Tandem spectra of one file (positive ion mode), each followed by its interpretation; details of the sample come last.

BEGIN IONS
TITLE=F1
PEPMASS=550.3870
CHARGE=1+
104.108 14 C5H14NO+
184.074 100 C5H15NO4P+
185.075 5
258.110 5 C8H21NO6P+
339.292 5
367.325 5
550.386 24 precursor
END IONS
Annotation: Fragments are those of a lysophosphatidylcholine. Mass fits LPC 20:1, C28H56NO7P, as [M+H]+. The chain is known only by its carbons and double bonds. Observed at 469 s.

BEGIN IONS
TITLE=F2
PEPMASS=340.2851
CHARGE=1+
81.070 9 C6H9+
83.086 8 C6H11+
95.086 11 C7H11+
97.104 6
109.102 6 C8H13+
119.083 9
133.096 7
135.118 6 C10H15+
142.159 34 C9H20N+
147.115 6
149.135 6
151.113 5 C10H15O+
151.150 5
154.123 21 C9H16NO+
161.134 5
163.146 6
172.132 14
245.226 6 C18H29+
263.236 14
280.263 61
281.265 15
283.260 13
298.275 100 C18H36NO2+
299.279 15
340.285 30 precursor
END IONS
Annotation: Composition C20H38NO3+; not identified further. Observed at 477 s.

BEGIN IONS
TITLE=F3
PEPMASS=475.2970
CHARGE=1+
105.074 1
147.117 2
250.993 2
251.047 100 C12H12O4P+
252.051 13
253.054 2
269.059 2
307.052 1
307.110 95 C16H20O4P+
308.113 18
309.119 3
325.124 2
348.138 1
363.173 79 C20H28O4P+
364.175 18
365.184 3
381.177 2
419.237 6
420.239 2
END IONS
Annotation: C28H44O4P+; most likely C28H43O4P as [M+H]+. No structure assigned. Class: Organic phosphoric acids and derivatives. Observed at 495 s.
Chance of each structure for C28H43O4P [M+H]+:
bis(2,4-ditert-butylphenyl) hydrogen phosphate, CC(C)(C)c1ccc(OP(=O)(O)Oc2ccc(C(C)(C)C)cc2C(C)(C)C)c(C(C)(C)C)c1 (30%)
bis(2,6-ditert-butylphenyl) hydrogen phosphate, CC(C)(C)c1cccc(C(C)(C)C)c1OP(=O)(O)Oc1c(C(C)(C)C)cccc1C(C)(C)C (7%)
CC(C)(C)CC(C)(C)c1ccc(OP(=O)(O)Oc2ccc(C(C)(C)CC(C)(C)C)cc2)cc1 (4%)
bis(3,5-ditert-butylphenyl) hydrogen phosphate, CC(C)(C)c1cc(OP(=O)(O)Oc2cc(C(C)(C)C)cc(C(C)(C)C)c2)cc(C(C)(C)C)c1 (3%)
none of these (56%)

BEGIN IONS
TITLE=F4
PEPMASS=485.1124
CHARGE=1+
223.063 8
224.064 6
225.045 13
225.058 13 C11H13O3S+
226.046 9 C14H6F2N+
227.039 11 C11H6F2N2Na+
228.043 3
283.050 3
299.063 5
300.061 6 C15H10F3NNaO+
301.058 16
302.061 4
357.066 5
485.112 100 precursor
END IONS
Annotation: Composition C23H21F3N2NaO3S+; not identified further. This ion alone may not settle the call. Observed at 496 s.

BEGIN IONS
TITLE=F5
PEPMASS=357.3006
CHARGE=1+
67.056 9
69.071 9
81.069 19 C6H9+
83.086 26 C6H11+
93.071 17 C7H9+
95.085 45 C7H11+
97.066 15
97.100 30 C7H13+
107.086 30 C8H11+
109.102 49 C8H13+
111.079 9
111.117 21 C8H15+
121.101 86 C9H13+
123.117 15 C9H15+
125.097 9 C8H13O+
135.117 100 C10H15+
139.113 10 C9H15O+
149.133 61 C11H17+
150.135 10
163.146 19
165.166 10
177.163 14
247.242 60 C18H31+
248.248 12
265.254 63 C18H33O+
266.257 12
339.291 46
340.297 10
END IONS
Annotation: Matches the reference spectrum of MG 18:1: C21H40O4, ion [M+H]+. Belongs to monoacylglycerol. Observed at 516 s.

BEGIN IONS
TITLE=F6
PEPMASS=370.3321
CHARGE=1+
86.097 100 C5H12N+
87.100 4
95.086 8 C7H11+
97.102 4 C7H13+
132.102 65 C6H14NO2+
368.423 12
END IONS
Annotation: C22H44NO3+; most likely C22H43NO3 as [M+H]+. No structure assigned. Class: Carboxylic acids and derivatives. Observed at 532 s.
Chance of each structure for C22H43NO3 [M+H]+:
Leu-C16:0, CCCCCCCCCCCCCCCC(=O)NC(CC(C)C)C(=O)O (30%)
N-Palmitoyl isoleucine, CCCCCCCCCCCCCCCC(=O)NC(C(=O)O)C(C)CC (9%)
none of these (61%)

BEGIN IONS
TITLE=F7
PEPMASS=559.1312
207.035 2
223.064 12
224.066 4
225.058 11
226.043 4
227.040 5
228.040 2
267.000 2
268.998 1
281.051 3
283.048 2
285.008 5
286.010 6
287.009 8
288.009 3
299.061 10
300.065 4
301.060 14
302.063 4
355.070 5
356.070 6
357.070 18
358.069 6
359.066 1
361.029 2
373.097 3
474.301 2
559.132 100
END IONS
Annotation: No annotation. Observed at 538 s.

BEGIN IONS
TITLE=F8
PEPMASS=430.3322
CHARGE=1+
95.087 1
103.057 2
120.081 100 C8H10N+
121.084 13
131.050 3
132.052 1
135.118 2
149.061 5 C9H9O2+
157.002 1
166.086 35 C9H12NO2+
167.091 3
248.247 1
427.339 3
428.354 1
END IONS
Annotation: C27H44NO3+; most likely C27H43NO3 as [M+H]+. No structure assigned. Class: Carboxylic acids and derivatives. Observed at 539 s.

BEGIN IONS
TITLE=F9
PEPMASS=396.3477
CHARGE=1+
81.071 7 C6H9+
85.104 4
86.096 76 C5H12N+
87.099 5
95.085 8 C7H11+
121.102 6
132.101 100 C6H14NO2+
133.107 11
135.115 13
149.132 9
265.251 4
END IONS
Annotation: Lipid FA 18:1 amide of leucine (C24H45NO3, [M+H]+), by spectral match. Class: N-acyl amide. Observed at 539 s.

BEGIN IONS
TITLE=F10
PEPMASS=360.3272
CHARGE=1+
79.054 1
95.085 1
103.054 4
105.070 100 C8H9+
106.074 7
122.096 21 C8H12N+
123.102 2
149.024 1
256.266 5
360.327 40 precursor
END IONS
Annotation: C24H42NO+; most likely C24H41NO as [M+H]+. No structure assigned. Class: Fatty Acyls. Observed at 564 s.
Chance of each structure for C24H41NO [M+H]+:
C16 0 N-Acyl 2-phenylethylamine, CCCCCCCCCCCCCCCC(=O)NCCc1ccccc1 (30%)
none of these (70%)

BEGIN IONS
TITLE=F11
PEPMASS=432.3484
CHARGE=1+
103.055 4 C8H7+
120.081 100 C8H10N+
121.084 10
131.049 7 C9H7O+
149.060 6 C9H9O2+
166.087 36 C9H12NO2+
167.089 6
END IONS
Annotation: C27H45NO3, [M+H]+, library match (level 2). SMILES CCCCCCCCCCCCCCCCCC(=O)NC(Cc1ccccc1)C(=O)O Branching and double-bond position are not determined by this spectrum. Observed at 564 s.

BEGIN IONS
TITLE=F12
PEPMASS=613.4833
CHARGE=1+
93.070 7 C7H9+
95.085 10 C7H11+
109.102 11 C8H13+
119.086 9 C9H11+
121.102 11 C9H13+
123.117 10 C9H15+
133.102 12 C10H13+
135.117 12 C10H15+
147.117 18 C11H15+
149.133 13 C11H17+
159.116 10 C12H15+
161.132 8
163.150 9
173.132 7 C13H17+
187.149 7
201.164 7 C15H21+
259.205 18 C18H27O+
261.222 22 C18H29O+
262.223 7
263.232 6
335.258 51 C21H35O3+
336.264 10
337.274 13 C21H37O3+
521.434 8 C36H57O2+
539.446 7 C36H59O3+
595.472 17 C39H63O4+
596.472 6
613.484 100 precursor
END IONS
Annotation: C39H65O5+; most likely C39H64O5 as [M+H]+. No structure assigned. Class: Glycerolipids. Observed at 575 s.

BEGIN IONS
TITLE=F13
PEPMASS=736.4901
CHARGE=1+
93.069 2
95.085 3
105.071 2
107.087 2
109.103 2
119.088 2
121.101 8 C9H13+
131.085 2
133.101 2
135.115 6
145.045 2
147.117 4
149.135 2
173.132 2
184.074 14 C5H15NO4P+
243.209 2
261.222 7 C18H29O+
304.262 5
335.259 7 C21H35O3+
397.382 5 C29H49+
575.504 2
595.473 100 C39H63O4+
596.476 46
597.480 10
599.429 14
600.434 4
733.558 3
734.576 2
END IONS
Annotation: Composition C41H71NO8P+; not identified further. Class: Glycerophospholipids. Observed at 582 s.

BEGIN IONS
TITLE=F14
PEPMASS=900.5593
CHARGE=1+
123.115 2
133.099 2
135.119 2
152.072 2
184.074 70 C5H15NO4P+
185.076 8
188.092 6 C8H14NO4+
206.104 4
220.037 5 C7H11NO5P+
261.224 2
263.239 3
268.061 4
283.016 3
286.067 2
304.081 3
597.487 100
598.493 37
599.496 12
816.519 5 C46H75NO9P+
817.524 3
864.548 2
865.549 2
882.536 2
883.549 2
896.710 4
897.711 5
898.717 3
900.562 3 precursor
END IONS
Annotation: C47H83NO13P+; most likely C47H82NO13P as [M+H]+. No structure assigned. Class: Glycerophospholipids. Observed at 588 s.

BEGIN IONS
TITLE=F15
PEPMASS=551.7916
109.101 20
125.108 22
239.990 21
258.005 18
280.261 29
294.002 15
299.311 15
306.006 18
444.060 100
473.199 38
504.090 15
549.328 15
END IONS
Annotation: Unassigned. Observed at 594 s.

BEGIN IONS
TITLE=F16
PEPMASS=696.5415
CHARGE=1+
94.064 2
121.100 2
135.117 2
233.227 3
245.227 4
250.255 11
251.258 2
254.251 3
262.254 100 C18H32N+
263.257 17
264.256 2
272.261 4
280.265 11 C18H34NO+
281.268 2
338.310 2
504.481 3
516.479 19 C34H62NO2+
517.478 9 C38H61+
518.492 7 C34H64NO2+
519.499 4
534.491 7
535.485 3
573.482 4
575.505 2
597.491 3
693.529 4
694.532 3
696.542 6 precursor
END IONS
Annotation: C40H74NO8+; most likely C40H73NO8 as [M+H]+. No structure assigned. Class: Sphingolipids. Observed at 598 s.

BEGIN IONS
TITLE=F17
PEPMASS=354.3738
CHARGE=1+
88.076 1
102.092 2
116.107 1
130.123 1
144.139 1
158.155 1
172.171 1
284.295 43 C18H38NO+
285.298 7
286.302 1
354.374 100 precursor
END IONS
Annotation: Composition C23H48NO+; not identified further. Class: Fatty Acyls. Observed at 605 s.

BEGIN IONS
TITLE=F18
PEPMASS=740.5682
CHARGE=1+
109.102 5 C8H13+
121.101 4 C9H13+
135.118 2
184.073 12 C9H12O4+•
231.212 5 C17H27+
248.238 6 C17H30N+
250.253 4
260.237 42 C18H30N+
261.239 9
262.253 22 C18H32N+
263.253 7
278.248 8 C18H32NO+
280.264 3
306.279 4 C20H36NO+
335.256 3
337.271 5
530.498 5
542.494 9 C36H64NO2+
543.500 6 C33H67O5+
544.507 4
560.504 15 C36H66NO3+
561.509 8 C33H69O6+
597.488 100 C39H65O4+
598.493 47
599.497 10
722.554 4
723.561 4
738.549 20
END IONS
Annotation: C42H78NO9+; most likely C42H77NO9 as [M+H]+. No structure assigned. Class: Sphingolipids. Observed at 605 s.

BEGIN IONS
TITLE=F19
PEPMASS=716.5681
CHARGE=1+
149.128 6
184.070 23
247.238 6
261.223 5
262.253 13 C18H32N+
265.272 6
272.261 19
282.280 29 C18H36NO+
313.273 6 C19H37O3+
337.277 6
518.497 16
536.504 100 C34H66NO3+
537.506 40
538.520 11 C34H68NO3+
554.518 16
555.510 9
556.527 7
573.491 7
575.504 13 C37H67O4+
577.523 5
713.490 5
END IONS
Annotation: C40H78NO9+; most likely C40H77NO9 as [M+H]+. No structure assigned. Class: Sphingolipids. Observed at 607 s.

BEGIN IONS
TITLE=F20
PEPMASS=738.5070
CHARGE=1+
81.070 2
93.070 1
95.086 3
107.085 2
109.101 2
119.085 1
121.101 4
123.116 2
133.100 2
135.117 3
147.118 1
149.133 2
161.133 2
175.148 1
261.221 3
263.237 5 C18H31O+
304.264 3
306.280 4 C20H36NO+
307.284 1
335.259 3
337.274 4
597.488 100 C39H65O4+
598.492 46
599.494 10
600.497 1
END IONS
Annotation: PE 36:5, C41H72NO8P, [M+H]+; phosphatidylethanolamine by its class-specific fragments. Only the total of carbons and double bonds is known. Observed at 608 s.

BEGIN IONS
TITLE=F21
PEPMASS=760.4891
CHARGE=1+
120.966 26
146.000 3
164.008 71 C2H8NNaO4P+
184.074 100
185.077 7
261.223 3
437.206 4 C21H35NaO6P+
439.226 6 C23H36O6P+
457.238 3
575.499 4
580.531 4
581.532 3
597.489 41 C39H65O4+
598.493 17
599.492 3
601.520 6 C39H69O4+
617.515 8 C39H69O5+
618.516 4
619.469 64
620.471 32
621.474 7
631.565 5
632.576 5
637.482 4
717.449 40 C39H67NaO8P+
718.450 17
719.452 4
760.489 59 precursor
END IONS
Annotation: Composition C41H72NNaO8P+; not identified further. Class: Glycerophospholipids. Observed at 608 s.

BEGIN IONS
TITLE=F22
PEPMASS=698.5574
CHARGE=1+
94.066 1
233.227 1
245.228 2
250.253 8 C17H32N+
251.256 1
256.264 3
262.253 100 C18H32N+
263.258 19
264.261 2
280.264 16 C18H34NO+
281.268 3
488.481 2
500.485 6
501.491 3
502.495 2
518.493 14 C34H64NO2+
519.496 7
573.489 2
575.505 2
680.550 7
681.550 4
END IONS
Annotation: C40H76NO8+; most likely C40H75NO8 as [M+H]+. No structure assigned. Class: Sphingolipids. Observed at 609 s.

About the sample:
Source given for the study: food metagenome
Acquired on: maXis
Study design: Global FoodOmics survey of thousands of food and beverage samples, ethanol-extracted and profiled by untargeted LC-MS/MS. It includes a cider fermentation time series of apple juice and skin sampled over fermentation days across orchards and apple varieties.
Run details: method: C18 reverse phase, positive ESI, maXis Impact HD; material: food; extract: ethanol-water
Dataset: GFOP - Food - Plate1-26;28
